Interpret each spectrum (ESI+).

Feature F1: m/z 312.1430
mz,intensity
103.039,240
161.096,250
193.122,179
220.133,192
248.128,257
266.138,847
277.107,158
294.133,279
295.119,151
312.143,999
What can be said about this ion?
C15H22NO6+; most likely C15H21NO6 as [M+H]+. No structure assigned. Retention time: 201 s.
Peak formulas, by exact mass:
- m/z 103.039 C4H7O3+
- m/z 161.096 C11H13O+
- m/z 193.122 C12H17O2+
- m/z 220.133 C13H18NO2+ (C2H4O4 lost)
- m/z 248.128 C14H18NO3+ (CH2O2 + H2O lost)
- m/z 266.138 C14H20NO4+ (CH2O2 lost)
- m/z 277.107 C15H17O5+ (H2O + NH3 lost)
- m/z 294.133 C15H20NO5+ (H2O lost)
- m/z 312.143 C15H22NO6+ (precursor)
Chance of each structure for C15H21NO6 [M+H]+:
- Domoic acid, CC(=CC=CC(C)C(=O)O)C1CNC(C(=O)O)C1CC(=O)O: 11%
- not listed: 89%

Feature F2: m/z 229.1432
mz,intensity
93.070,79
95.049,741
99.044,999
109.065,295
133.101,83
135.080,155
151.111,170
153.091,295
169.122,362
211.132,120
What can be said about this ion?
C12H21O4+; most likely C12H20O4 as [M+H]+. No structure assigned. Retention time: 213 s.
Peak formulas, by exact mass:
- m/z 93.070 C7H9+
- m/z 95.049 C6H7O+
- m/z 99.044 C5H7O2+
- m/z 109.065 C7H9O+
- m/z 151.111 C10H15O+ (C2H6O3 lost)
- m/z 153.091 C9H13O2+ (C3H8O2 lost)
- m/z 169.122 C10H17O2+ (C2H4O2 lost)
- m/z 211.132 C12H19O3+ (H2O lost)

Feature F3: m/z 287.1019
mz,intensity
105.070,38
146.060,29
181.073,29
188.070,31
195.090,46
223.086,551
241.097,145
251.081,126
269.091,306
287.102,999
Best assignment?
C15H15N2O4+; most likely C15H14N2O4 as [M+H]+. No structure assigned. Retention time: 224 s.
Peak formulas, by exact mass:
- m/z 105.070 C8H9+
- m/z 146.060 C9H8NO+
- m/z 188.070 C11H10NO2+ (C4H5NO2 lost)
- m/z 223.086 C14H11N2O+ (CH2O2 + H2O lost)
- m/z 241.097 C14H13N2O2+ (CH2O2 lost)
- m/z 251.081 C15H11N2O2+ (2 H2O lost)
- m/z 269.091 C15H13N2O3+ (H2O lost)
- m/z 287.102 C15H15N2O4+ (precursor)

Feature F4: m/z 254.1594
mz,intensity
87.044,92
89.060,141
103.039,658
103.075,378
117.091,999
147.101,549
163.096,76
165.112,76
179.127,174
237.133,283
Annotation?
C10H24NO6+; most likely C10H20O6 as [M+NH4]+. No structure assigned. Class: Carboxylic acids and derivatives. Retention time: 216 s.
Peak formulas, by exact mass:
- m/z 87.044 C4H7O2+
- m/z 89.060 C4H9O2+
- m/z 103.039 C4H7O3+
- m/z 103.075 C5H11O2+
- m/z 117.091 C6H13O2+
- m/z 147.101 C7H15O3+
- m/z 163.096 C7H15O4+ (C3H9NO2 lost)
- m/z 165.112 C7H17O4+ (C3H7NO2 lost)
- m/z 179.127 C8H19O4+ (C2H5NO2 lost)
- m/z 237.133 C10H21O6+ (NH3 lost)

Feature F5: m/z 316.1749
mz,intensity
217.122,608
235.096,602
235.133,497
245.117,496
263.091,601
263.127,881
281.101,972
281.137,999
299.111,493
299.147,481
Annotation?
C15H26NO6+; most likely C15H22O6 as [M+NH4]+. No structure assigned. Retention time: 218 s.
Peak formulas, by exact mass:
- m/z 217.122 C14H17O2+ (CH9NO4 lost)
- m/z 235.096 C13H15O4+ (C2H11NO2 lost)
- m/z 235.133 C14H19O3+ (CH7NO3 lost)
- m/z 245.117 C15H17O3+ (H9NO3 lost)
- m/z 263.127 C15H19O4+ (2 H2O + NH3 lost)
- m/z 281.137 C15H21O5+ (H2O + NH3 lost)
- m/z 299.147 C15H23O6+ (NH3 lost)

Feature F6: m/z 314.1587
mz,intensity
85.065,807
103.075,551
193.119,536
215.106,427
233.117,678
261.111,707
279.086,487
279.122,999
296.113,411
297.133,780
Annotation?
Tentative composition C15H24NO6+. Retention time: 211 s.
Peak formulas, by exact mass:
- m/z 85.065 C5H9O+
- m/z 103.075 C5H11O2+
- m/z 215.106 C14H15O2+ (CH9NO4 lost)
- m/z 233.117 C14H17O3+ (CH7NO3 lost)
- m/z 261.111 C15H17O4+ (2 H2O + NH3 lost)
- m/z 279.122 C15H19O5+ (H2O + NH3 lost)
- m/z 297.133 C15H21O6+ (NH3 lost)

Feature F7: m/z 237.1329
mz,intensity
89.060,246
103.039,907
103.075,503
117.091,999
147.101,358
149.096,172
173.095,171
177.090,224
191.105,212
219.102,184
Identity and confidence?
C10H21O6+; most likely C10H20O6 as [M+H]+. No structure assigned. Class: Carboxylic acids and derivatives. Retention time: 218 s.
Peak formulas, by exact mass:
- m/z 89.060 C4H9O2+
- m/z 103.039 C4H7O3+
- m/z 103.075 C5H11O2+
- m/z 117.091 C6H13O2+
- m/z 147.101 C7H15O3+ (C3H6O3 lost)

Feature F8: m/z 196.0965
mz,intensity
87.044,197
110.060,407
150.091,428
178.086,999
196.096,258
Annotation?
Ion formula C10H14NO3+; adduct and structure open. Retention time: 205 s.
Peak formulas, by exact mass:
- m/z 87.044 C4H7O2+
- m/z 110.060 C6H8NO+ (C4H6O2 lost)
- m/z 150.091 C9H12NO+ (CH2O2 lost)
- m/z 178.086 C10H12NO2+ (H2O lost)
- m/z 196.096 C10H14NO3+ (precursor)
Chance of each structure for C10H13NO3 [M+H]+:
- 4-(4-methyl-2-oxo-1-pyridinyl)butanoic acid, Cc1ccn(CCCC(=O)O)c(=O)c1: 31%
- 4-(2-methyl-6-oxo-1-pyridinyl)butanoic acid, Cc1cccc(=O)n1CCCC(=O)O: 8%
- 4-(5-methyl-2-oxo-1-pyridinyl)butanoic acid, Cc1ccc(=O)n(CCCC(=O)O)c1: 8%
- 4-(3-methyl-2-oxo-1-pyridinyl)butanoic acid, Cc1cccn(CCCC(=O)O)c1=O: 8%
- not listed: 45%
